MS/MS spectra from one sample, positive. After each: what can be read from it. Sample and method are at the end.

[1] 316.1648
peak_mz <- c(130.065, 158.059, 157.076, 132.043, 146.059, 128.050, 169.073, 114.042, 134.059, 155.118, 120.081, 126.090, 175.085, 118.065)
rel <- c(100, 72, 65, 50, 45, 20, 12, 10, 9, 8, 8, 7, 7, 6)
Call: C17H22N3O3+; most likely C17H21N3O3 as [M+H]+. No structure assigned. Likely class: Indoles and derivatives. Confidence 0.98. Observed at 9.2 min.
Structure candidates for C17H21N3O3 [M+H]+, most likely first: CC(C)CC1NC(=O)C2CC3(O)c4ccccc4NC3N2C1=O: 0.46; CC(C)CC1NC(=O)C2CC3c4ccccc4NC3(O)N2C1=O (in silico): 0.04; CCC(C)C1NC(=O)C2CC3(O)c4ccccc4NC3N2C1=O (in silico): 0.03; none of these: 0.47
Fragment ions: m/z 175.085 C10H11N2O+ (C7H11NO2 lost); m/z 158.059 C10H8NO+ (C7H14N2O2 lost); m/z 157.076 C10H9N2+ (C7H13NO3 lost); m/z 155.118 C8H15N2O+ (C9H7NO2 lost); m/z 146.059 C9H8NO+ (C8H14N2O2 lost); m/z 134.059 C8H8NO+ (C9H14N2O2 lost); m/z 132.043 C8H6NO+ (C9H16N2O2 lost); m/z 130.065 C9H8N+ (C8H14N2O3 lost); m/z 128.050 C9H6N+ (C8H16N2O3 lost); m/z 126.090 C7H12NO+ (C10H10N2O2 lost); m/z 120.081 C8H10N+ (C9H12N2O3 lost); m/z 118.065 C8H8N+ (C9H14N2O3 lost)

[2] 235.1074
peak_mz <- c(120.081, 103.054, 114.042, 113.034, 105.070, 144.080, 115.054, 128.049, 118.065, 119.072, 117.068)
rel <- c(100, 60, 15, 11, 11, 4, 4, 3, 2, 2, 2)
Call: C12H15N2O3+; most likely C12H14N2O3 as [M+H]+. No structure assigned. Confidence 0.99. Observed at 5.7 min.
Structure candidates for C12H14N2O3 [M+H]+, most likely first: CYCLO(-PHE-SER), O=C1NC(Cc2ccccc2)C(=O)NC1CO: 0.43; 6-benzyl-3-hydroxy-3-methylpiperazine-2,5-dione, CC1(O)NC(=O)C(Cc2ccccc2)NC1=O: 0.06; NC(CO)C1=NC(Cc2ccccc2)C(=O)O1 (in silico): 0.03; none of these: 0.48
Fragment ions: m/z 120.081 C8H10N+ (C4H5NO3 lost); m/z 113.034 C4H5N2O2+ (C8H10O lost); m/z 105.070 C8H9+ (C4H6N2O3 lost); m/z 103.054 C8H7+ (C4H8N2O3 lost)

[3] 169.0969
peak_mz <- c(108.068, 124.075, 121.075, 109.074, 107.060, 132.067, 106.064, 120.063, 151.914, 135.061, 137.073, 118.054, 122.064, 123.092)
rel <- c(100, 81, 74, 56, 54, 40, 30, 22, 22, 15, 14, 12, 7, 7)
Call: C8H13N2O2+; most likely C8H12N2O2 as [M+H]+. No structure assigned. Confidence 0.98. Observed at 3.6 min.
Fragment ions: m/z 124.075 C7H10NO+ (CH3NO lost); m/z 123.092 C7H11N2+ (CH2O2 lost); m/z 121.075 C7H9N2+ (CH4O2 lost); m/z 107.060 C6H7N2+ (C2H6O2 lost); m/z 106.064 C7H8N+ (CH5NO2 lost)

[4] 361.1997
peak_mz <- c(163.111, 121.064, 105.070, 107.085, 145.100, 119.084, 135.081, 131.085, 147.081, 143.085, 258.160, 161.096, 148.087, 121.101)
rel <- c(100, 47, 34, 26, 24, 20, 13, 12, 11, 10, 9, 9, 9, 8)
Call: C21H29O5+; most likely C21H28O5 as [M+H]+. No structure assigned. Confidence 0.87. Observed at 10.2 min.
Structure candidates for C21H28O5 [M+H]+, most likely first: UNII-ESG3A6MQJ0, CC12C=CC(=O)CC1CCC1C2C(=O)CC2(C)C1CCC2(O)C(=O)CO: 0.18; COC1(C(=O)CO)CCC2C3CCC4=CC(=O)CCC4(C)C3C(=O)CC21: 0.04; 11beta,20-Dihydroxy-3-oxopregn-4-en-21-oic acid, CC12CCC(=O)C=C1CCC1C3CCC(C(=O)CC(=O)O)C3CC(O)C12: 0.04; CC12CCC(=O)C=C1CCC1C2=CCC2(C)C(C(=O)C(O)(O)O)CCC12: 0.03; none of these: 0.71
Fragment ions: m/z 163.111 C11H15O+ (C10H14O4 lost); m/z 161.096 C11H13O+; m/z 147.081 C10H11O+; m/z 145.100 C11H13+; m/z 143.085 C11H11+; m/z 135.081 C9H11O+; m/z 131.085 C10H11+; m/z 121.101 C9H13+; m/z 121.064 C8H9O+; m/z 119.084 C9H11+; m/z 107.085 C8H11+; m/z 105.070 C8H9+

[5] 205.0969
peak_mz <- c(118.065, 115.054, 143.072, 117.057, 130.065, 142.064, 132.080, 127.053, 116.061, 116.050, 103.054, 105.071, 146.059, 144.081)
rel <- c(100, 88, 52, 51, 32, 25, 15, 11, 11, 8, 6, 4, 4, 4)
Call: [M+H]+, C11H12N2O2, NC(Cc1c[nH]c2ccccc12)C(=O)O, Tryptophan [level 2] Stereochemistry is not determined. Observed at 6.0 min.
Fragment ions: m/z 146.059 C9H8NO+ (C2H5NO lost); m/z 144.081 C10H10N+ (CH3NO2 lost); m/z 142.064 C10H8N+ (CH5NO2 lost); m/z 132.080 C9H10N+ from *Cc1c[nH]c2ccccc12; m/z 130.065 C9H8N+ indolylmethyl (quinolinium); m/z 127.053 C10H7+ (CH6N2O2 lost); m/z 118.065 C8H8N+ from *c1c[nH]c2ccccc12; m/z 115.054 C9H7+ (C2H6N2O2 lost); m/z 105.071 C8H9+ (C3H4N2O2 lost); m/z 103.054 C8H7+ (C3H6N2O2 lost)

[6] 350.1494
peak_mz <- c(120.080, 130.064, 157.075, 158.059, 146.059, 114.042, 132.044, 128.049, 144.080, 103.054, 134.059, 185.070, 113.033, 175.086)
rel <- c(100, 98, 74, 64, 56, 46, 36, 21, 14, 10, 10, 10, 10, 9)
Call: C20H20N3O3+; most likely C20H19N3O3 as [M+H]+. No structure assigned. Likely class: Indoles and derivatives. Confidence 1.00. Observed at 8.9 min.
Structure candidates for C20H19N3O3 [M+H]+, most likely first: O=C1NC(Cc2ccccc2)C(=O)N2C1CC1(O)c3ccccc3NC21: 0.62; none of these: 0.38
Fragment ions: m/z 185.070 C11H9N2O+ (C9H11NO2 lost); m/z 175.086 C10H11N2O+ (C10H9NO2 lost); m/z 158.059 C10H8NO+ (C10H12N2O2 lost); m/z 157.075 C10H9N2+ (C10H11NO3 lost); m/z 146.059 C9H8NO+; m/z 144.080 C10H10N+; m/z 134.059 C8H8NO+; m/z 132.044 C8H6NO+; m/z 130.064 C9H8N+; m/z 128.049 C9H6N+; m/z 120.080 C8H10N+; m/z 113.033 C4H5N2O2+; m/z 103.054 C8H7+

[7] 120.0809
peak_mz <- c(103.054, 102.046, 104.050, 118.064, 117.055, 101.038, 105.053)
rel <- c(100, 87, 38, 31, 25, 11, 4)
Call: The ion is C8H10N+. Confidence 1.00. Observed at 8.1 min.
Fragment ions: m/z 104.050 C7H6N+ (CH4 lost); m/z 103.054 C8H7+ (NH3 lost)

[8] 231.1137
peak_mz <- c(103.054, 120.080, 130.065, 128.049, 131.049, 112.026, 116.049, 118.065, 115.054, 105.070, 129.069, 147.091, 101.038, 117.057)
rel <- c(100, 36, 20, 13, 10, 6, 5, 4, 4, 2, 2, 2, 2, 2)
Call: C13H15N2O2+; most likely C13H14N2O2 as [M+H]+. No structure assigned. Confidence 0.92. Observed at 8.7 min.
Fragment ions: m/z 131.049 C9H7O+ (C4H8N2O lost); m/z 130.065 C9H8N+ (C4H7NO2 lost); m/z 128.049 C9H6N+ (C4H9NO2 lost); m/z 120.080 C8H10N+ (C5H5NO2 lost); m/z 116.049 C8H6N+ (C5H9NO2 lost); m/z 103.054 C8H7+ (C5H8N2O2 lost)

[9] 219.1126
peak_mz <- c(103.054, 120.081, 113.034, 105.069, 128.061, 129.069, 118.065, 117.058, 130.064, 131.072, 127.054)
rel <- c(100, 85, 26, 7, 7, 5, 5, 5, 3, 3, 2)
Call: C12H15N2O2+; most likely C12H14N2O2 as [M+H]+. No structure assigned. Confidence 0.99. Observed at 7.1 min.
Structure candidates for C12H14N2O2 [M+H]+, most likely first: Cyclo(L-Phe-Ala), CC1NC(=O)C(Cc2ccccc2)NC1=O: 0.15; none of these: 0.85
Fragment ions: m/z 129.069 C10H9+ (C2H6N2O2 lost); m/z 120.081 C8H10N+ (C4H5NO2 lost); m/z 118.065 C8H8N+ (C4H7NO2 lost); m/z 113.034 C4H5N2O2+ (C8H10 lost); m/z 105.069 C8H9+ (C4H6N2O2 lost); m/z 103.054 C8H7+ (C4H8N2O2 lost)

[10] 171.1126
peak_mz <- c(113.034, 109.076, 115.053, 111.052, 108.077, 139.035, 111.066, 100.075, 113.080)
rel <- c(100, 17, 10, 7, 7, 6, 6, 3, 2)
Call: C8H15N2O2+; most likely C8H14N2O2 as [M+H]+. No structure assigned. Confidence 0.91. Observed at 5.0 min.
Structure candidates for C8H14N2O2 [M+H]+, most likely first: 3-methoxy-5-propan-2-yl-2,5-dihydro-1H-pyrazin-6-one, COC1=NC(C(C)C)C(=O)NC1: 0.10; 2-methyl-5-propan-2-yl-2,5-dihydropyrazine-3,6-diol, CC1N=C(O)C(C(C)C)N=C1O: 0.09; none of these: 0.81
Fragment ions: m/z 113.034 C4H5N2O2+ (C4H10 lost); m/z 109.076 C6H9N2+ (C2H6O2 lost)

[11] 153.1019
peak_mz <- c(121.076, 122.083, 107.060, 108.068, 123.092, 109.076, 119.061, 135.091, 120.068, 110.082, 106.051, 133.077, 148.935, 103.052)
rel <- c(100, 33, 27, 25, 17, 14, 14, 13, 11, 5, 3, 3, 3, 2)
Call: C8H13N2O+; most likely C8H12N2O as [M+H]+. No structure assigned. Confidence 0.97. Observed at 5.4 min.
Structure candidates for C8H12N2O [M+H]+, most likely first: 2-(3,6-dimethylpyrazin-2-yl)ethanol, Cc1cnc(C)c(CCO)n1: 0.13; Cc1cnc(CCO)c(C)n1 (in silico): 0.04; none of these: 0.83
Fragment ions: m/z 135.091 C8H11N2+ (H2O lost); m/z 123.092 C7H11N2+ (CH2O lost); m/z 121.076 C7H9N2+ (CH4O lost); m/z 119.061 C7H7N2+ (CH6O lost); m/z 109.076 C6H9N2+ (C2H4O lost); m/z 107.060 C6H7N2+ (C2H6O lost)

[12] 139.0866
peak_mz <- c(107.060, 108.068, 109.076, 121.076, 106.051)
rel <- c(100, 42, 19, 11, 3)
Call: C7H11N2O+; most likely C7H10N2O as [M+H]+. No structure assigned. Confidence 0.98. Observed at 4.6 min.
Structure candidates for C7H10N2O [M+H]+, most likely first: 2-(3-methylpyrazin-2-yl)ethanol, Cc1nccnc1CCO: 0.09; 4-(1H-imidazol-5-yl)but-3-en-1-ol, OCCC=Cc1cnc[nH]1: 0.04; 2-pyrazin-2-ylpropan-1-ol, CC(CO)c1cnccn1: 0.04; none of these: 0.83
Fragment ions: m/z 121.076 C7H9N2+ (H2O lost); m/z 109.076 C6H9N2+ (CH2O lost); m/z 107.060 C6H7N2+ (CH4O lost)

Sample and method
Species named by the depositors: Environmental
Mass spectrometer: Agilent 6545 LC/Q-TOF
Study design: Ex vivo communities derived from human microbiome samples were incubated with a range of drugs to study microbial drug metabolism. Runs cover drug incubations in several donor communities and in GAM medium with each drug.
Sample: treatment: HydrocortisoneAcetate; medium: GAM medium
Project: Drug metabolism by the human gut microbiome
